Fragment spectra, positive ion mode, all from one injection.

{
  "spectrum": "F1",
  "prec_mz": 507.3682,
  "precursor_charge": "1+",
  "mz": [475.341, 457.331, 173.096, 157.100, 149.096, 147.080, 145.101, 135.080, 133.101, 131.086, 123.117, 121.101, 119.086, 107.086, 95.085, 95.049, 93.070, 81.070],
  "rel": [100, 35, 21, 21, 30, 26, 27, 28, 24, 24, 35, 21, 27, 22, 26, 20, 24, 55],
  "ann": ["C29H47O5+", "C29H45O4+", "C12H13O+", "C12H13+", "C10H13O+", "C10H11O+", "C11H13+", "C9H11O+", "C10H13+", "C10H11+", "C9H15+", "C9H13+", "C9H11+", "C8H11+", "C7H11+", "C6H7O+", "C7H9+", "C6H9+"]
}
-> The ion is C30H51O6+. (p = 1.00). RT 574 s.

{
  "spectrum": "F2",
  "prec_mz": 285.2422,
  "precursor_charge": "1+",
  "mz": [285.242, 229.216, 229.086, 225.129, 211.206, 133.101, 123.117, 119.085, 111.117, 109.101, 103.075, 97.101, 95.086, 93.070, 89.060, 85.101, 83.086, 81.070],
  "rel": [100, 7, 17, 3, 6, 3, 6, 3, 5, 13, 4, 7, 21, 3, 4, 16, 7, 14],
  "ann": ["C17H33O3+ (precursor)", "C14H29O2+", "", "", "C14H27O+", "C10H13+", "C9H15+", "C9H11+", "C8H15+", "C8H13+", "C5H11O2+", "C7H13+", "C7H11+", "C7H9+", "", "C6H13+", "C6H11+", "C6H9+"]
}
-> The ion is C17H33O3+. (p = 1.00). RT 576 s.

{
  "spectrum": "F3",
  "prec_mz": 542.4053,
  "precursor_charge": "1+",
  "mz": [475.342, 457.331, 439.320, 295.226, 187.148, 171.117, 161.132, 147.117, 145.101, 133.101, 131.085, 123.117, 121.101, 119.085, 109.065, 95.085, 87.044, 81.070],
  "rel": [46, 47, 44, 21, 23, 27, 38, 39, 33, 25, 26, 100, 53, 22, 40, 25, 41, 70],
  "ann": ["C29H47O5+", "C29H45O4+", "C29H43O3+", "C18H31O3+", "C14H19+", "C13H15+", "C12H17+", "C11H15+", "C11H13+", "C10H13+", "C10H11+", "C9H15+", "C9H13+", "C9H11+", "C7H9O+", "C7H11+", "C4H7O2+", "C6H9+"]
}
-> C30H56NO7+; most likely C30H52O7 as [M+NH4]+. No structure assigned. (p = 0.97). RT 577 s.
Possible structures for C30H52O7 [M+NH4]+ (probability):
Cubensic acid, CCC(C)CC(C=C(C)C(O)C(C)C=CC(O)C(C)C=CC(O)C(C)C=C(C)C(O)C(C)C(=O)O)CO: 13%
other: 87%

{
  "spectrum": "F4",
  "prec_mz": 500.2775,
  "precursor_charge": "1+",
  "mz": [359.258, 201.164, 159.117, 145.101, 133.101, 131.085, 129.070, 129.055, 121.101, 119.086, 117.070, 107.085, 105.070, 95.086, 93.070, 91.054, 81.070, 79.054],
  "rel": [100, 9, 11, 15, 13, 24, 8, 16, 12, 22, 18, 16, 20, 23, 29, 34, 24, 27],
  "ann": ["C23H35O3+", "C15H21+", "C12H15+", "C11H13+", "C10H13+", "C10H11+", "C10H9+", "C6H9O3+", "C9H13+", "C9H11+", "C9H9+", "C8H11+", "C8H9+", "C7H11+", "C7H9+", "C7H7+", "C6H9+", "C6H7+"]
}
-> Lipid: LPE 20:5 (C25H42NO7P, [M+H]+). RT 579 s.

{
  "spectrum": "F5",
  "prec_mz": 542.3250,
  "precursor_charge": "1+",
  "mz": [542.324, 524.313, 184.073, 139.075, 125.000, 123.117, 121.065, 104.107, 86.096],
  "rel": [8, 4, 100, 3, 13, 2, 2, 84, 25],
  "ann": ["C28H49NO7P+ (precursor)", "", "C5H15NO4P+", "", "C2H6O4P+", "", "", "C5H14NO+", "C5H12N+"]
}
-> [M+H]+ of LPC 20:5, C28H48NO7P (rule-based lipid annotation). RT 584 s.

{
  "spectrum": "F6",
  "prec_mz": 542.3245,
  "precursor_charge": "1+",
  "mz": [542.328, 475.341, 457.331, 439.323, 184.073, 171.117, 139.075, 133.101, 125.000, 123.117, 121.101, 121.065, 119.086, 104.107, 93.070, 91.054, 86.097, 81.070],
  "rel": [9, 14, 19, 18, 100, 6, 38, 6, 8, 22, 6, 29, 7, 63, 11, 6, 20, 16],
  "ann": ["C28H49NO7P+ (precursor)", "", "", "", "C5H15NO4P+", "C13H15+", "C8H11O2+", "C10H13+", "C2H6O4P+", "C9H15+", "C9H13+", "C8H9O+", "C9H11+", "C5H14NO+", "C7H9+", "C7H7+", "C5H12N+", "C6H9+"]
}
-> Level 3: LPC 20:5 | C28H48NO7P | [M+H]+. The chain is known only by its carbons and double bonds. RT 590 s.

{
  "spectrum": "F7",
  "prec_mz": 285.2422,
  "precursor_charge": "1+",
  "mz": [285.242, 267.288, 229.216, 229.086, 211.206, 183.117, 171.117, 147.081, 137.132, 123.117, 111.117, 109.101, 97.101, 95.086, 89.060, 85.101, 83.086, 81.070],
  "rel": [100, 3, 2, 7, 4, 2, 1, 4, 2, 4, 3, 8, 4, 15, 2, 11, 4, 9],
  "ann": ["C17H33O3+ (precursor)", "", "C14H29O2+", "", "C14H27O+", "", "", "", "C10H17+", "C9H15+", "C8H15+", "C8H13+", "C7H13+", "C7H11+", "", "C6H13+", "C6H11+", "C6H9+"]
}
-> The ion is C17H33O3+. (p = 1.00). RT 591 s.

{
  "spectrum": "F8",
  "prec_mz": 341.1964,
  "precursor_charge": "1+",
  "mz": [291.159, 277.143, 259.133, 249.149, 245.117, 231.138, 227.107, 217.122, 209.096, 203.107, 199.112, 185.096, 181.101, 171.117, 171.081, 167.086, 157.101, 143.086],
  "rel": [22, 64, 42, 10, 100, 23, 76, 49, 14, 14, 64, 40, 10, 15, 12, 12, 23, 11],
  "ann": ["C17H23O4+", "C16H21O4+", "C16H19O3+", "C15H21O3+", "C15H17O3+", "C15H19O2+", "C15H15O2+", "", "C15H13O+", "", "", "C13H13O+", "C14H13+", "C13H15+", "C12H11O+", "C13H11+", "C12H13+", "C11H11+"]
}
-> C18H29O6+; most likely C18H28O6 as [M+H]+. No structure assigned. (p = 0.98). RT 593 s.

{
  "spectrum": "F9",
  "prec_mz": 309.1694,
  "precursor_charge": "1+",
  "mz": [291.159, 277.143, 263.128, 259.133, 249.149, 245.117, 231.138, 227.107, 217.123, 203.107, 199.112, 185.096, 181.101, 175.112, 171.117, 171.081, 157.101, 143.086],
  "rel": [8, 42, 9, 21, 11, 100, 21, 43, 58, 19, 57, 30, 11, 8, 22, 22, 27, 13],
  "ann": ["C17H23O4+", "C16H21O4+", "C15H19O4+", "C16H19O3+", "C15H21O3+", "C15H17O3+", "C15H19O2+", "C15H15O2+", "C14H17O2+", "C13H15O2+", "C14H15O+", "", "C14H13+", "C12H15O+", "C13H15+", "", "C12H13+", "C11H11+"]
}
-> The ion is C17H25O5+. (p = 1.00). RT 595 s.

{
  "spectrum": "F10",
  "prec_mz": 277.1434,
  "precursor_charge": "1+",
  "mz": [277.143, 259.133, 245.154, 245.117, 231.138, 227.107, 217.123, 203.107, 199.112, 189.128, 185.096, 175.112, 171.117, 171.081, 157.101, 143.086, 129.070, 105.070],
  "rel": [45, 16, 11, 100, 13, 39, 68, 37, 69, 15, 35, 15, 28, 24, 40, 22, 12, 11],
  "ann": ["C16H21O4+ (precursor)", "C16H19O3+", "", "C15H17O3+", "C15H19O2+", "C15H15O2+", "C14H17O2+", "C13H15O2+", "C14H15O+", "C13H17O+", "C13H13O+", "C12H15O+", "C13H15+", "C12H11O+", "C12H13+", "C11H11+", "C10H9+", "C8H9+"]
}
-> The ion is C16H21O4+. (p = 1.00) Co-elutes with F8, which gives this ion as a fragment: possibly formed in the source. RT 595 s.

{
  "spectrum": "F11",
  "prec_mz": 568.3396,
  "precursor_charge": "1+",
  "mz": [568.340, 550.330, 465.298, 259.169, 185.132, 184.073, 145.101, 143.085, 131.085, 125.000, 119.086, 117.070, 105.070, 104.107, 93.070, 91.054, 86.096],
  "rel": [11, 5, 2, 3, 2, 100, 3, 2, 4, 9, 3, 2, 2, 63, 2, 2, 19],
  "ann": ["C30H51NO7P+ (precursor)", "C30H49NO6P+", "", "", "", "C5H15NO4P+", "", "", "", "C2H6O4P+", "", "", "", "C5H14NO+", "", "", "C5H12N+"]
}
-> LPC 22:6, C30H50NO7P, [M+H]+; lysophosphatidylcholine by its class-specific fragments. Double-bond position and branching are not determined. RT 602 s.

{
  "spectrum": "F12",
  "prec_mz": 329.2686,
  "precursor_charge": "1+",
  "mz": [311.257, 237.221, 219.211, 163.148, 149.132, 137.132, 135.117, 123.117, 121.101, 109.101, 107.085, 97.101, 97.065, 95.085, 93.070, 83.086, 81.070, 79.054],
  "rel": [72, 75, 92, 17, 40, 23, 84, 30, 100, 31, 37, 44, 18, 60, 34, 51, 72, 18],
  "ann": ["C19H35O3+", "C16H29O+", "C16H27+", "C12H19+", "C11H17+", "C10H17+", "C10H15+", "C9H15+", "C9H13+", "C8H13+", "C8H11+", "C7H13+", "C6H9O+", "C7H11+", "C7H9+", "C6H11+", "C6H9+", "C6H7+"]
}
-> C19H37O4+; most likely C19H36O4 as [M+H]+. No structure assigned. (p = 0.99). RT 607 s.

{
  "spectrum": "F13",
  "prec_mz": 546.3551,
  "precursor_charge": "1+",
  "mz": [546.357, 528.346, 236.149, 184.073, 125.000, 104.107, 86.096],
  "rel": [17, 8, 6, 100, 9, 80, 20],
  "ann": ["C28H53NO7P+ (precursor)", "C28H51NO6P+", "", "C5H15NO4P+", "C2H6O4P+", "C5H14NO+", "C5H12N+"]
}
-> [M+H]+ of LPC 20:3, C28H52NO7P (rule-based lipid annotation). RT 613 s.

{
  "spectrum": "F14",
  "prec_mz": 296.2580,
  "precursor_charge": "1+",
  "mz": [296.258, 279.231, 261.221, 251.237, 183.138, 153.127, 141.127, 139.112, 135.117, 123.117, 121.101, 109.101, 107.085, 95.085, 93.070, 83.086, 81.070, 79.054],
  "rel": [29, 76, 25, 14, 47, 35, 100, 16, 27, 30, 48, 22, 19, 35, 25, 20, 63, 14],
  "ann": ["C18H34NO2+ (precursor)", "C18H31O2+", "C18H29O+", "C17H31O+", "C11H19O2+", "C10H17O+", "C9H17O+", "C9H15O+", "C10H15+", "C9H15+", "C9H13+", "C8H13+", "C8H11+", "C7H11+", "C7H9+", "C6H11+", "C6H9+", "C6H7+"]
}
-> The ion is C18H34NO2+. (p = 1.00). RT 617 s.

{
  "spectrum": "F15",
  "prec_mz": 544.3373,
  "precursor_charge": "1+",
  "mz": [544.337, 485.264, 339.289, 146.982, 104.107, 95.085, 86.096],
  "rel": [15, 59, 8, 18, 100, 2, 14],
  "ann": ["C26H52NNaO7P+ (precursor)", "C23H43NaO7P+", "C21H39O3+", "C2H5NaO4P+", "C5H14NO+", "C7H11+", "C5H12N+"]
}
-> LPC 18:1, C26H52NO7P, [M+Na]+ (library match). Double-bond position and branching are not determined. RT 620 s.

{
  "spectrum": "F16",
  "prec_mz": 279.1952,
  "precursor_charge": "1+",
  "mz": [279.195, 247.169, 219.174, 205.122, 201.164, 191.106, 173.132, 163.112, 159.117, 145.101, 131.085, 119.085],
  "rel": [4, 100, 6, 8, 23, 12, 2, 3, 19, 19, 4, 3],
  "ann": ["C17H27O3+ (precursor)", "C16H23O2+", "C15H23O+", "C13H17O2+", "C15H21+", "C12H15O2+", "", "", "C12H15+", "C11H13+", "", ""]
}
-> The ion is C17H27O3+. (p = 1.00). RT 621 s.

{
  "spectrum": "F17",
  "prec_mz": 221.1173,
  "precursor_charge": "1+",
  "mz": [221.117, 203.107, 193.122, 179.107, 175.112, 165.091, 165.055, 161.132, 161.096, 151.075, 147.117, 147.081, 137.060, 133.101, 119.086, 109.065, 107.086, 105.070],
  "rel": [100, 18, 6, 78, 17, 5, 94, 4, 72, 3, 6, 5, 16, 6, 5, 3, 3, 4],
  "ann": ["C13H17O3+ (precursor)", "C13H15O2+", "C12H17O2+", "C11H15O2+", "C12H15O+", "C10H13O2+", "C9H9O3+", "", "C11H13O+", "", "C11H15+", "C10H11O+", "C8H9O2+", "C10H13+", "C9H11+", "", "", "C8H9+"]
}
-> C13H17O3+; most likely C13H16O3 as [M+H]+. No structure assigned. (p = 0.82). RT 623 s.
Possible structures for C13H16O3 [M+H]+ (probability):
CC(=O)C=CC12OC1(C)C=CC(=O)C2(C)C: 29%
7-tert-butyl-1-oxaspiro[4.5]deca-6,9-diene-2,8-dione, CC(C)(C)C1=CC2(C=CC1=O)CCC(=O)O2: 5%
other: 66%

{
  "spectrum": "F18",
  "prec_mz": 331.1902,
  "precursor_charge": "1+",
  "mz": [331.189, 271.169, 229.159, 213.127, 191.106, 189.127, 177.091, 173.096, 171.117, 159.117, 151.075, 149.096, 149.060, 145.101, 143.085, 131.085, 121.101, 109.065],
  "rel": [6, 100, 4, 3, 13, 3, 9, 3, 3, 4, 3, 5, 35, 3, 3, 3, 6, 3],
  "ann": ["C20H27O4+ (precursor)", "C18H23O2+", "C16H21O+", "", "C12H15O2+", "", "C11H13O2+", "", "", "", "", "C10H13O+", "C9H9O2+", "", "", "", "C9H13+", ""]
}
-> The ion is C20H27O4+. (p = 1.00). RT 623 s.

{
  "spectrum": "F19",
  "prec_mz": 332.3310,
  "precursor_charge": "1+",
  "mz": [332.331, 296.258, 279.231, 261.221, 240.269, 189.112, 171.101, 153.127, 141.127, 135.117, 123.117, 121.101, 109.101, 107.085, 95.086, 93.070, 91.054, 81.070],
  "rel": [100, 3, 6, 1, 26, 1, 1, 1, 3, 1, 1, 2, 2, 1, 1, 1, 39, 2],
  "ann": ["C23H42N+ (precursor)", "", "", "", "C16H34N+", "", "", "", "", "", "", "", "C8H13+", "", "", "", "C7H7+", "C6H9+"]
}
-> [M]+ of C23H42N: Benzyl-dimethyl-tetradecylammonium, CCCCCCCCCCCCCC[N+](C)(C)Cc1ccccc1, or an isomer much like it. Likely class: Benzene and substituted derivatives. (p = 0.93). RT 629 s.
Possible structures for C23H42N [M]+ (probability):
Benzyl-dimethyl-tetradecylammonium, CCCCCCCCCCCCCC[N+](C)(C)Cc1ccccc1: 93%
other: 7%

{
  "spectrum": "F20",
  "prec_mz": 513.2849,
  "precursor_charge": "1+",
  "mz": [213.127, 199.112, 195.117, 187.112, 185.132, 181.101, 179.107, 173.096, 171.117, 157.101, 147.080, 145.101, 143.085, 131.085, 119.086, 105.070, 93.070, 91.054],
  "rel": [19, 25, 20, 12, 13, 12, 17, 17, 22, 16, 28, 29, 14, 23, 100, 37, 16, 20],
  "ann": ["C15H17O+", "C14H15O+", "C15H15+", "C13H15O+", "C14H17+", "C14H13+", "C11H15O2+", "C12H13O+", "C13H15+", "C12H13+", "C10H11O+", "C11H13+", "C11H11+", "C10H11+", "C9H11+", "C8H9+", "C7H9+", "C7H7+"]
}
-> The ion is C30H41O7+. (p = 0.99). RT 631 s.

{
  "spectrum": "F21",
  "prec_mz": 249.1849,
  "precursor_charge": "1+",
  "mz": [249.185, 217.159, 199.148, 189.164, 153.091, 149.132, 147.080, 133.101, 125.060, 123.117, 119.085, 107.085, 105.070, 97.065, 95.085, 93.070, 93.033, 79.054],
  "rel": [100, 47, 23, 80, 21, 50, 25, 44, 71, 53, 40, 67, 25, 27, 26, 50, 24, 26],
  "ann": ["C16H25O2+ (precursor)", "C15H21O+", "C15H19+", "C14H21+", "C9H13O2+", "C11H17+", "C10H11O+", "C10H13+", "C7H9O2+", "C9H15+", "C9H11+", "C8H11+", "C8H9+", "C6H9O+", "C7H11+", "C7H9+", "C6H5O+", "C6H7+"]
}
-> The ion is C16H25O2+. (p = 1.00). RT 643 s.

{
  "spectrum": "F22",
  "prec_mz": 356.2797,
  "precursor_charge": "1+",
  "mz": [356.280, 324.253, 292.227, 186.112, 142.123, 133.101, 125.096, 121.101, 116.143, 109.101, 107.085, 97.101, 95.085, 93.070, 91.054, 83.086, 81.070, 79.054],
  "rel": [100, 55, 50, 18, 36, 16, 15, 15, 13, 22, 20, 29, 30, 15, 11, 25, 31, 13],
  "ann": ["C20H38NO4+ (precursor)", "C19H34NO3+", "C18H30NO2+", "C9H16NO3+", "C8H16NO+", "C10H13+", "C8H13O+", "C9H13+", "C7H18N+", "C8H13+", "C8H11+", "C7H13+", "C7H11+", "C7H9+", "C7H7+", "C6H11+", "C6H9+", "C6H7+"]
}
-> Best ion formula, uncertain: C20H38NO4+. (p = 0.86). RT 647 s.

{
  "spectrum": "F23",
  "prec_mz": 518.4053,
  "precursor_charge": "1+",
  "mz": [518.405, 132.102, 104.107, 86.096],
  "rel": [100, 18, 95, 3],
  "ann": ["C28H56NO7+ (precursor)", "C6H14NO2+", "C5H14NO+", ""]
}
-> The ion is C28H56NO7+. (p = 0.98). RT 651 s.

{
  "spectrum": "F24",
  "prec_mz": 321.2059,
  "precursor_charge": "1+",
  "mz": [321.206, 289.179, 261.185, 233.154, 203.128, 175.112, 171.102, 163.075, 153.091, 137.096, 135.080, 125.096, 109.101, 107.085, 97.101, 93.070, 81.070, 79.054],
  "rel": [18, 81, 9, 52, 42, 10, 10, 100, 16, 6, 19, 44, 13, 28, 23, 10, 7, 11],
  "ann": ["C19H29O4+ (precursor)", "C18H25O3+", "C17H25O2+", "C15H21O2+", "C10H19O4+", "C12H15O+", "C9H15O3+", "C10H11O2+", "C9H13O2+", "C9H13O+", "C9H11O+", "C8H13O+", "C8H13+", "C8H11+", "C7H13+", "C7H9+", "C6H9+", "C6H7+"]
}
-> C19H29O4+; most likely C19H28O4 as [M+H]+. No structure assigned. (p = 0.98). RT 652 s.

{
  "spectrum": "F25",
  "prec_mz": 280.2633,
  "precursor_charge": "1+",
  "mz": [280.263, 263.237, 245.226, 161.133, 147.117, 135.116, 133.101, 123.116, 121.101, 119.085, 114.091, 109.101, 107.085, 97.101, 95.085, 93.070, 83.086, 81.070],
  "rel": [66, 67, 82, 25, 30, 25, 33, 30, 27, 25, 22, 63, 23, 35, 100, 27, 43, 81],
  "ann": ["C18H34NO+ (precursor)", "C18H31O+", "C18H29+", "", "C11H15+", "C10H15+", "C10H13+", "C9H15+", "C9H13+", "C9H11+", "C6H12NO+", "C8H13+", "C8H11+", "C7H13+", "C7H11+", "C7H9+", "C6H11+", "C6H9+"]
}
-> The ion is C18H34NO+. (p = 0.99). RT 652 s.

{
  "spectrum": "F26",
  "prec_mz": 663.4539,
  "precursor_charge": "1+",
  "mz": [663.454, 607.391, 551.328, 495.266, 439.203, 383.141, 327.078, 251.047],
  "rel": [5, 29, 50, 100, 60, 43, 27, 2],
  "ann": ["C42H64O4P+ (precursor)", "C38H56O4P+", "C34H48O4P+", "C30H40O4P+", "C26H32O4P+", "C22H24O4P+", "", ""]
}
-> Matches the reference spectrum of Tris(2,4-di-tert-butylphenyl)phosphate. Formula C42H63O4P, ion [M+H]+, structure CC(C)(C)c1ccc(OP(=O)(Oc2ccc(C(C)(C)C)cc2C(C)(C)C)Oc2ccc(C(C)(C)C)cc2C(C)(C)C)c(C(C)(C)C)c1. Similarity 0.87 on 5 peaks. RT 663 s.

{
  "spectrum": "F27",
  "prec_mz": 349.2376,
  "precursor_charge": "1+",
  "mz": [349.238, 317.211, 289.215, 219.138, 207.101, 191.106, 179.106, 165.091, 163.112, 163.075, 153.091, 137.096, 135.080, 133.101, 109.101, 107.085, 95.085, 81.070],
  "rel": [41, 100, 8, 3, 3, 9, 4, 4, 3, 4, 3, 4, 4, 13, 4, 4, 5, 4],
  "ann": ["C21H33O4+ (precursor)", "C20H29O3+", "C19H29O2+", "", "", "C12H15O2+", "C11H15O2+", "C10H13O2+", "", "C10H11O2+", "", "C9H13O+", "", "C10H13+", "", "C8H11+", "C7H11+", "C6H9+"]
}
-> The ion is C21H33O4+. (p = 1.00). RT 664 s.

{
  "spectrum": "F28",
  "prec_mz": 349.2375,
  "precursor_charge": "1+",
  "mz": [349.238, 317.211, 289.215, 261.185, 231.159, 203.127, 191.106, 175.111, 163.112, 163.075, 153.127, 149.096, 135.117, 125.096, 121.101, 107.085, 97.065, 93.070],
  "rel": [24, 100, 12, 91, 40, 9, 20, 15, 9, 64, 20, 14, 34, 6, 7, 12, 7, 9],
  "ann": ["C21H33O4+ (precursor)", "C20H29O3+", "C19H29O2+", "C17H25O2+", "C12H23O4+", "C10H19O4+", "C12H15O2+", "C12H15O+", "C11H15O+", "C10H11O2+", "C10H17O+", "C10H13O+", "C10H15+", "C8H13O+", "C9H13+", "C8H11+", "C6H9O+", "C7H9+"]
}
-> The ion is C21H33O4+. (p = 1.00). RT 670 s.

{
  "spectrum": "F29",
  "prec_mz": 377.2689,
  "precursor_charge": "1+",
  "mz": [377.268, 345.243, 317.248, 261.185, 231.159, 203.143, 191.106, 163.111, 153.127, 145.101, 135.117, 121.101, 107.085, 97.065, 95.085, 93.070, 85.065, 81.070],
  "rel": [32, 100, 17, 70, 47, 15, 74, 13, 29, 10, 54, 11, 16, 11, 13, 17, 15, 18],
  "ann": ["C23H37O4+ (precursor)", "C22H33O3+", "C21H33O2+", "C17H25O2+", "C12H23O4+", "C14H19O+", "C12H15O2+", "C11H15O+", "C10H17O+", "C11H13+", "C10H15+", "C9H13+", "C8H11+", "C6H9O+", "C7H11+", "C7H9+", "C5H9O+", "C6H9+"]
}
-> The ion is C23H37O4+. (p = 0.98). RT 676 s.

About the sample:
Source given for the study: environmental samples
Instrument: Q Exactive
Run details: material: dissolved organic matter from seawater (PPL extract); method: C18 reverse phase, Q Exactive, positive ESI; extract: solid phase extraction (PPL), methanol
Data set: Lab ETNP 2017 and 2018
